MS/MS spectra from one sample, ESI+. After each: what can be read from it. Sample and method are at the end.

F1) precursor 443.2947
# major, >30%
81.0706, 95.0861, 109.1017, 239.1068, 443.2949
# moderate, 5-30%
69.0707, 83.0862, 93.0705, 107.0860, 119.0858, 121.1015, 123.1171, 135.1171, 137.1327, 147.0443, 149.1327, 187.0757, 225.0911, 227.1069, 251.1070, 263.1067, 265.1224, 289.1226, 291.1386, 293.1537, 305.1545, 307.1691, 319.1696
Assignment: Ion formula C31H39O2+; adduct and structure open. Class: Prenol lipids. (p = 0.95). Eluted at 755 s.
Peaks: 69.0707: C5H9+; 81.0706: C6H9+; 83.0862: C6H11+; 93.0705: C7H9+; 95.0861: C7H11+; 107.0860: C8H11+; 109.1017: C8H13+; 119.0858: C9H11+; 121.1015: C9H13+; 123.1171: C9H15+; 135.1171: C10H15+; 137.1327: C10H17+; 147.0443: C9H7O2+; 149.1327: C11H17+; 187.0757: C12H11O2+; 227.1069: C15H15O2+; 239.1068: C16H15O2+; 251.1070: C17H15O2+; 291.1386: C20H19O2+; 305.1545: C21H21O2+; 443.2949: C31H39O2+ (precursor)

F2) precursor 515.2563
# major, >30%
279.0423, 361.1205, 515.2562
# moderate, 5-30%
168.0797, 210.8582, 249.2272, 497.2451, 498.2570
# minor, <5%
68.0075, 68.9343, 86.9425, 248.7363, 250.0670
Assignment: No annotation. Eluted at 755 s.

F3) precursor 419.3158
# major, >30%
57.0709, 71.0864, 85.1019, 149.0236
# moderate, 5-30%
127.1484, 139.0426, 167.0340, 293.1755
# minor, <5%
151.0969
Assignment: [M+H]+ of Bis(3,5,5-trimethylhexyl) phthalate (C26H42O4); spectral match. CC(CCOC(=O)c1ccccc1C(=O)OCCC(C)CC(C)(C)C)CC(C)(C)C The isomer Diisononyl phthalate (CC(C)CCCCCCOC(=O)c1ccccc1C(=O)OCCCCCCC(C)C) fits about as well. Eluted at 757 s.
Peaks: 57.0709: C4H9+; 71.0864: C5H11+; 85.1019: C6H13+; 127.1484: C9H19+; 149.0236: C8H5O3+; 167.0340: C8H7O4+; 293.1755: C17H25O4+

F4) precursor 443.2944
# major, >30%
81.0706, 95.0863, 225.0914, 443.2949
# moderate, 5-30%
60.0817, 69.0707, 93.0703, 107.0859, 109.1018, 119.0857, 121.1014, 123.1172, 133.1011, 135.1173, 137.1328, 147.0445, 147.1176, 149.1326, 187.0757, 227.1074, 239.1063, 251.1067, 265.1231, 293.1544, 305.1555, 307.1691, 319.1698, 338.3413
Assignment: Ion formula C31H39O2+; adduct and structure open. Class: Prenol lipids. (p = 0.95). Eluted at 762 s.
Peaks: 69.0707: C5H9+; 81.0706: C6H9+; 93.0703: C7H9+; 95.0863: C7H11+; 107.0859: C8H11+; 109.1018: C8H13+; 119.0857: C9H11+; 121.1014: C9H13+; 123.1172: C9H15+; 133.1011: C10H13+; 135.1173: C10H15+; 137.1328: C10H17+; 147.0445: C9H7O2+; 147.1176: C11H15+; 149.1326: C11H17+; 187.0757: C12H11O2+; 225.0914: C15H13O2+; 227.1074: C15H15O2+; 265.1231: C18H17O2+; 293.1544: C20H21O2+; 305.1555: C21H21O2+; 443.2949: C31H39O2+ (precursor)

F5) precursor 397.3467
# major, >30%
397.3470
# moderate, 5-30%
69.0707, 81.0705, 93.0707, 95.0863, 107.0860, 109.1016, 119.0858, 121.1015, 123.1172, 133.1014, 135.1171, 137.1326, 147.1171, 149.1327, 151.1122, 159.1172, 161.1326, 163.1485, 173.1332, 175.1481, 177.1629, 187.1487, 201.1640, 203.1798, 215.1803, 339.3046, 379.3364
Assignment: Ion formula C28H45O+; adduct and structure open. (p = 0.99). Eluted at 764 s.
Peaks: 69.0707: C5H9+; 81.0705: C6H9+; 93.0707: C7H9+; 95.0863: C7H11+; 107.0860: C8H11+; 109.1016: C8H13+; 119.0858: C9H11+; 121.1015: C9H13+; 123.1172: C9H15+; 133.1014: C10H13+; 135.1171: C10H15+; 137.1326: C10H17+; 147.1171: C11H15+; 149.1327: C11H17+; 151.1122: C10H15O+; 159.1172: C12H15+; 161.1326: C12H17+; 163.1485: C12H19+; 173.1332: C13H17+; 175.1481: C13H19+; 187.1487: C14H19+; 201.1640: C15H21+; 203.1798: C15H23+; 215.1803: C16H23+; 397.3470: C28H45O+ (precursor)

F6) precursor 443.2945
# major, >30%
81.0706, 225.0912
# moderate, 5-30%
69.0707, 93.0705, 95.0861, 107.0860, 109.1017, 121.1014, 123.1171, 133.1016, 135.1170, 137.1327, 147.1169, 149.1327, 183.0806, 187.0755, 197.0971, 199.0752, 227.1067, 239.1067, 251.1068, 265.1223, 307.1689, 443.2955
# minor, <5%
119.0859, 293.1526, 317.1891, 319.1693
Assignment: Ion formula C31H39O2+; adduct and structure open. Class: Prenol lipids. (p = 0.95). Eluted at 770 s.
Peaks: 69.0707: C5H9+; 81.0706: C6H9+; 93.0705: C7H9+; 95.0861: C7H11+; 107.0860: C8H11+; 109.1017: C8H13+; 119.0859: C9H11+; 121.1014: C9H13+; 123.1171: C9H15+; 133.1016: C10H13+; 135.1170: C10H15+; 137.1327: C10H17+; 147.1169: C11H15+; 149.1327: C11H17+; 183.0806: C13H11O+; 187.0755: C12H11O2+; 197.0971: C14H13O+; 225.0912: C15H13O2+; 443.2955: C31H39O2+ (precursor)

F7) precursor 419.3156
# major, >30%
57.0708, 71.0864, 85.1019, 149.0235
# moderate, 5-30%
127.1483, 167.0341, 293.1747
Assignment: [M+H]+ of Bis(3,5,5-trimethylhexyl) phthalate (C26H42O4); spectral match. CC(CCOC(=O)c1ccccc1C(=O)OCCC(C)CC(C)(C)C)CC(C)(C)C Alternative with the same formula: Diisononyl phthalate (CC(C)CCCCCCOC(=O)c1ccccc1C(=O)OCCCCCCC(C)C). Eluted at 772 s.
Peaks: 57.0708: C4H9+; 71.0864: C5H11+; 85.1019: C6H13+; 127.1483: C9H19+; 149.0235: C8H5O3+; 167.0341: C8H7O4+

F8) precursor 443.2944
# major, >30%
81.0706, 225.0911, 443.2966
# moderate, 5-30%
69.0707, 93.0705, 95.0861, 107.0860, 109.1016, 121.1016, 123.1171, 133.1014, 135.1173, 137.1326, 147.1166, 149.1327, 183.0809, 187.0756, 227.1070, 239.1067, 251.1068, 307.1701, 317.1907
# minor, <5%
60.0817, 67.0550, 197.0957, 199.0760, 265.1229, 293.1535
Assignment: Ion formula C31H39O2+; adduct and structure open. Class: Prenol lipids. (p = 0.95). Eluted at 777 s.
Peaks: 67.0550: C5H7+; 69.0707: C5H9+; 81.0706: C6H9+; 93.0705: C7H9+; 95.0861: C7H11+; 107.0860: C8H11+; 109.1016: C8H13+; 121.1016: C9H13+; 123.1171: C9H15+; 133.1014: C10H13+; 135.1173: C10H15+; 137.1326: C10H17+; 147.1166: C11H15+; 149.1327: C11H17+; 183.0809: C13H11O+; 187.0756: C12H11O2+; 199.0760: C13H11O2+; 225.0911: C15H13O2+; 227.1070: C15H15O2+; 265.1229: C18H17O2+; 307.1701: C21H23O2+; 317.1907: C23H25O+; 443.2966: C31H39O2+ (precursor)

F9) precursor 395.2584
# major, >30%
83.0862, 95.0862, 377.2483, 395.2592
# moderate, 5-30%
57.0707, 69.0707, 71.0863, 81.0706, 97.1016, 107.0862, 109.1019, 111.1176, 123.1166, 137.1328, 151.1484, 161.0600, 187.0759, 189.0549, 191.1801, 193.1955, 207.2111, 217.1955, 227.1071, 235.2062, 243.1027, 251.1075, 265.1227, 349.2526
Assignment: Ion formula C26H35O3+; adduct and structure open. (p = 0.94). Eluted at 778 s.
Peaks: 57.0707: C4H9+; 69.0707: C5H9+; 71.0863: C5H11+; 81.0706: C6H9+; 83.0862: C6H11+; 95.0862: C7H11+; 97.1016: C7H13+; 107.0862: C8H11+; 109.1019: C8H13+; 111.1176: C8H15+; 123.1166: C9H15+; 137.1328: C10H17+; 151.1484: C11H19+; 161.0600: C10H9O2+; 187.0759: C12H11O2+; 189.0549: C11H9O3+; 191.1801: C14H23+; 193.1955: C14H25+; 207.2111: C15H27+; 217.1955: C16H25+; 227.1071: C15H15O2+; 235.2062: C16H27O+; 243.1027: C15H15O3+; 251.1075: C17H15O2+; 265.1227: C18H17O2+; 377.2483: C26H33O2+ loss of H2O; 395.2592: C26H35O3+ (precursor)

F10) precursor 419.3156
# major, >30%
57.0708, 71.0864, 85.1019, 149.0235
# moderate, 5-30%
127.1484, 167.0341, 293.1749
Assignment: Level 2: Bis(3,5,5-trimethylhexyl) phthalate | C26H42O4 | [M+H]+ | c1ccc(C(=O)OCCC(C)CC(C)(C)C)c(C(=O)OCCC(C)CC(C)(C)C)c1 Ambiguous: Diisononyl phthalate (CC(C)CCCCCCOC(=O)c1ccccc1C(=O)OCCCCCCC(C)C) fits too. Eluted at 779 s.
Peaks: 57.0708: C4H9+; 71.0864: C5H11+; 85.1019: C6H13+; 127.1484: C9H19+; 149.0235: C8H5O3+; 167.0341: C8H7O4+

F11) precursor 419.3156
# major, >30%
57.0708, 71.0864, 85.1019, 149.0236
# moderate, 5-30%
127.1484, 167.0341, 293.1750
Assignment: Neutral formula C26H42O4 ([M+H]+); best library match Bis(3,5,5-trimethylhexyl) phthalate, SMILES CC(CCOC(=O)c1ccccc1C(=O)OCCC(C)CC(C)(C)C)CC(C)(C)C. Ambiguous: Diisononyl phthalate (CC(C)CCCCCCOC(=O)c1ccccc1C(=O)OCCCCCCC(C)C) fits too. Eluted at 785 s.
Peaks: 57.0708: C4H9+; 71.0864: C5H11+; 85.1019: C6H13+; 127.1484: C9H19+; 149.0236: C8H5O3+; 167.0341: C8H7O4+

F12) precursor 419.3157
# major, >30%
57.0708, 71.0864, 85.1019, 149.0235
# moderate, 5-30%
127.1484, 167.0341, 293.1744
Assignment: Bis(3,5,5-trimethylhexyl) phthalate, C26H42O4, [M+H]+, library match (level 2). SMILES CC(CCOC(=O)c1ccccc1C(=O)OCCC(C)CC(C)(C)C)CC(C)(C)C Ambiguous: Diisononyl phthalate (CC(C)CCCCCCOC(=O)c1ccccc1C(=O)OCCCCCCC(C)C) fits too. Eluted at 791 s.
Peaks: 57.0708: C4H9+; 71.0864: C5H11+; 85.1019: C6H13+; 127.1484: C9H19+; 149.0235: C8H5O3+; 167.0341: C8H7O4+

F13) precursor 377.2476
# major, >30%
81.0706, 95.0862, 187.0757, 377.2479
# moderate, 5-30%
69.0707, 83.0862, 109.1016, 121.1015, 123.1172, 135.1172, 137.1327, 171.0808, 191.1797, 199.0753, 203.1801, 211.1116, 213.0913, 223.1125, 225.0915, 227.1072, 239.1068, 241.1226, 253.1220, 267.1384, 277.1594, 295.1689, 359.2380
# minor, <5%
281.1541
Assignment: Ion formula C26H33O2+; adduct and structure open. Class: Prenol lipids. (p = 0.90). Eluted at 801 s.
Peaks: 69.0707: C5H9+; 81.0706: C6H9+; 83.0862: C6H11+; 95.0862: C7H11+; 109.1016: C8H13+; 121.1015: C9H13+; 123.1172: C9H15+; 135.1172: C10H15+; 137.1327: C10H17+; 171.0808: C12H11O+; 187.0757: C12H11O2+; 191.1797: C14H23+; 203.1801: C15H23+; 213.0913: C14H13O2+; 223.1125: C16H15O+; 225.0915: C15H13O2+; 227.1072: C15H15O2+; 241.1226: C16H17O2+; 267.1384: C18H19O2+; 277.1594: C20H21O+; 281.1541: C19H21O2+ loss of C7H12; 359.2380: C26H31O+ loss of H2O; 377.2479: C26H33O2+ (precursor)

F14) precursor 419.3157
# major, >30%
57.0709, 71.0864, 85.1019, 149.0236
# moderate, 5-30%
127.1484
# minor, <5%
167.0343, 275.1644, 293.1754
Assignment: Neutral formula C26H42O4 ([M+H]+); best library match Bis(3,5,5-trimethylhexyl) phthalate, SMILES CC(CCOC(=O)c1ccccc1C(=O)OCCC(C)CC(C)(C)C)CC(C)(C)C. Could also be Diisononyl phthalate (CC(C)CCCCCCOC(=O)c1ccccc1C(=O)OCCCCCCC(C)C). Eluted at 804 s.
Peaks: 57.0709: C4H9+; 71.0864: C5H11+; 85.1019: C6H13+; 127.1484: C9H19+; 149.0236: C8H5O3+; 167.0343: C8H7O4+; 293.1754: C17H25O4+

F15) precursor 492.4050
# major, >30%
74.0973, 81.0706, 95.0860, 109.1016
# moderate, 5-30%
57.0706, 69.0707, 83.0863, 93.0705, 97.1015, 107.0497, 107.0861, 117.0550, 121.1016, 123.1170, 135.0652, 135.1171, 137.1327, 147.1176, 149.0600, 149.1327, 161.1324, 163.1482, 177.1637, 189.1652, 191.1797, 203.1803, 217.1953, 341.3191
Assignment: Ion formula C30H54NO4+; adduct and structure open. Class: Prenol lipids. (p = 0.99). Eluted at 805 s.
Peaks: 57.0706: C4H9+; 69.0707: C5H9+; 81.0706: C6H9+; 83.0863: C6H11+; 93.0705: C7H9+; 95.0860: C7H11+; 97.1015: C7H13+; 107.0497: C7H7O+; 107.0861: C8H11+; 109.1016: C8H13+; 117.0550: C5H9O3+; 121.1016: C9H13+; 123.1170: C9H15+; 135.0652: C5H11O4+; 135.1171: C10H15+; 137.1327: C10H17+; 147.1176: C11H15+; 149.0600: C9H9O2+; 149.1327: C11H17+; 161.1324: C12H17+; 163.1482: C12H19+; 177.1637: C13H21+; 189.1652: C14H21+; 191.1797: C14H23+; 203.1803: C15H23+; 217.1953: C16H25+

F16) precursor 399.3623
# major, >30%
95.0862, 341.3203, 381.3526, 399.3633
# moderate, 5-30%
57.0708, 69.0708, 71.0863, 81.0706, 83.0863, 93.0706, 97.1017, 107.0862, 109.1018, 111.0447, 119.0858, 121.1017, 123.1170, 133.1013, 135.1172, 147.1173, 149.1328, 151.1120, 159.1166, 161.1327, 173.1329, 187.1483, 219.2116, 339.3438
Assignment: Ion formula C28H47O+; adduct and structure open. Class: Steroids and steroid derivatives. (p = 1.00). Eluted at 818 s.
Peaks: 57.0708: C4H9+; 69.0708: C5H9+; 71.0863: C5H11+; 81.0706: C6H9+; 83.0863: C6H11+; 93.0706: C7H9+; 95.0862: C7H11+; 97.1017: C7H13+; 107.0862: C8H11+; 109.1018: C8H13+; 119.0858: C9H11+; 121.1017: C9H13+; 123.1170: C9H15+; 133.1013: C10H13+; 135.1172: C10H15+; 147.1173: C11H15+; 149.1328: C11H17+; 151.1120: C10H15O+; 159.1166: C12H15+; 161.1327: C12H17+; 173.1329: C13H17+; 187.1483: C14H19+; 219.2116: C16H27+; 381.3526: C28H45+ loss of H2O; 399.3633: C28H47O+ (precursor)

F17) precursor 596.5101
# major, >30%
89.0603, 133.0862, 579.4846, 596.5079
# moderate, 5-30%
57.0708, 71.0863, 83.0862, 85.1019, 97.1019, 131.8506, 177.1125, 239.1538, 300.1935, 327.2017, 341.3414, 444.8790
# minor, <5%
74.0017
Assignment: Likely formula C32H66O8 ([M+NH4]+, ion C32H70NO8+). Class: Organooxygen compounds. (p = 0.96). Eluted at 822 s.
Peaks: 57.0708: C4H9+; 71.0863: C5H11+; 83.0862: C6H11+; 85.1019: C6H13+; 97.1019: C7H13+; 579.4846: C32H67O8+ loss of NH3; 596.5079: C32H70NO8+ (precursor)
Ranked candidates for C32H66O8 [M+NH4]+: CCCCCCCCCCCCCCCCCCOCCOCCOCCOCCOCCOCCOCCO, p=0.51; other, p=0.49

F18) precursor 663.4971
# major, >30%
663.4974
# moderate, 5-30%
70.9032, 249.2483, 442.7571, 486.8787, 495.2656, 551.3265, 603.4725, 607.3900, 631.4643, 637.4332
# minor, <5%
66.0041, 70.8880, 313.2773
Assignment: Unknown. Eluted at 827 s.

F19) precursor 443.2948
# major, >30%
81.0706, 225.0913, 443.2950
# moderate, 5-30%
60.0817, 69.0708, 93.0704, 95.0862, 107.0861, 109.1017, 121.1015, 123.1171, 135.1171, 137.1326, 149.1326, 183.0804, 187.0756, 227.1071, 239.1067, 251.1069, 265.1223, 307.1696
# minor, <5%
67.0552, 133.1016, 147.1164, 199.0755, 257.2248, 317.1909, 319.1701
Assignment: Ion formula C31H39O2+; adduct and structure open. Class: Prenol lipids. (p = 0.95). Eluted at 829 s.
Peaks: 67.0552: C5H7+; 69.0708: C5H9+; 81.0706: C6H9+; 93.0704: C7H9+; 95.0862: C7H11+; 107.0861: C8H11+; 109.1017: C8H13+; 121.1015: C9H13+; 123.1171: C9H15+; 133.1016: C10H13+; 135.1171: C10H15+; 137.1326: C10H17+; 149.1326: C11H17+; 183.0804: C13H11O+; 187.0756: C12H11O2+; 199.0755: C13H11O2+; 225.0913: C15H13O2+; 227.1071: C15H15O2+; 251.1069: C17H15O2+; 317.1909: C23H25O+; 319.1701: C22H23O2+; 443.2950: C31H39O2+ (precursor)

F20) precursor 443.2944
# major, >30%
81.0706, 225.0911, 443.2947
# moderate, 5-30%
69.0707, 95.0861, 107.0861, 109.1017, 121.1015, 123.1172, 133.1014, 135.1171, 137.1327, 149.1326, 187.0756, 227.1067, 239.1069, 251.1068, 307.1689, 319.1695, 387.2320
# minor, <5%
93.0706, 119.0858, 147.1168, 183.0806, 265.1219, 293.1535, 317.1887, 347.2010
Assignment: Ion formula C31H39O2+; adduct and structure open. Class: Prenol lipids. (p = 0.95). Eluted at 837 s.
Peaks: 69.0707: C5H9+; 81.0706: C6H9+; 93.0706: C7H9+; 95.0861: C7H11+; 107.0861: C8H11+; 109.1017: C8H13+; 119.0858: C9H11+; 121.1015: C9H13+; 123.1172: C9H15+; 133.1014: C10H13+; 135.1171: C10H15+; 137.1327: C10H17+; 147.1168: C11H15+; 149.1326: C11H17+; 183.0806: C13H11O+; 187.0756: C12H11O2+; 239.1069: C16H15O2+; 443.2947: C31H39O2+ (precursor)

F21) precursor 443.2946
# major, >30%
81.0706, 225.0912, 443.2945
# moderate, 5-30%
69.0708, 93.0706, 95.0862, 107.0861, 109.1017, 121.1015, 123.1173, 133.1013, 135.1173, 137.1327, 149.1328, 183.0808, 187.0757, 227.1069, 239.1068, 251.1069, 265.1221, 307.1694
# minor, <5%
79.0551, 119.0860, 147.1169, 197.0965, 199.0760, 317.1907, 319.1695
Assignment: Ion formula C31H39O2+; adduct and structure open. Class: Prenol lipids. (p = 0.95). Eluted at 844 s.
Peaks: 69.0708: C5H9+; 79.0551: C6H7+; 81.0706: C6H9+; 93.0706: C7H9+; 95.0862: C7H11+; 107.0861: C8H11+; 109.1017: C8H13+; 119.0860: C9H11+; 121.1015: C9H13+; 123.1173: C9H15+; 133.1013: C10H13+; 135.1173: C10H15+; 137.1327: C10H17+; 147.1169: C11H15+; 149.1328: C11H17+; 183.0808: C13H11O+; 187.0757: C12H11O2+; 197.0965: C14H13O+; 199.0760: C13H11O2+; 225.0912: C15H13O2+; 227.1069: C15H15O2+; 239.1068: C16H15O2+; 251.1069: C17H15O2+; 317.1907: C23H25O+; 443.2945: C31H39O2+ (precursor)

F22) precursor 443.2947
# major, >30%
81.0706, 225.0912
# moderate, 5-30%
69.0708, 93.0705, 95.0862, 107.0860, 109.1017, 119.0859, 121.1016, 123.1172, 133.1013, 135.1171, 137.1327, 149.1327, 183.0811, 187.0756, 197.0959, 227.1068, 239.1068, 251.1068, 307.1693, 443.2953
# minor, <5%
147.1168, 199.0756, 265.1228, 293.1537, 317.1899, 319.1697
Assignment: Ion formula C31H39O2+; adduct and structure open. Class: Prenol lipids. (p = 0.95). Eluted at 852 s.
Peaks: 69.0708: C5H9+; 81.0706: C6H9+; 93.0705: C7H9+; 95.0862: C7H11+; 107.0860: C8H11+; 109.1017: C8H13+; 119.0859: C9H11+; 121.1016: C9H13+; 123.1172: C9H15+; 133.1013: C10H13+; 135.1171: C10H15+; 137.1327: C10H17+; 147.1168: C11H15+; 149.1327: C11H17+; 183.0811: C13H11O+; 187.0756: C12H11O2+; 199.0756: C13H11O2+; 225.0912: C15H13O2+; 227.1068: C15H15O2+; 239.1068: C16H15O2+; 265.1228: C18H17O2+; 443.2953: C31H39O2+ (precursor)

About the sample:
Organism or sample type: Halapricum desulfurican
Acquired on: Q Exactive
Study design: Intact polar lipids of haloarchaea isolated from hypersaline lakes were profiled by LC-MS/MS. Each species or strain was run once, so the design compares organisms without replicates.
Material: archaeal cells, intact polar lipids
Strain: HSR12-1
Dataset: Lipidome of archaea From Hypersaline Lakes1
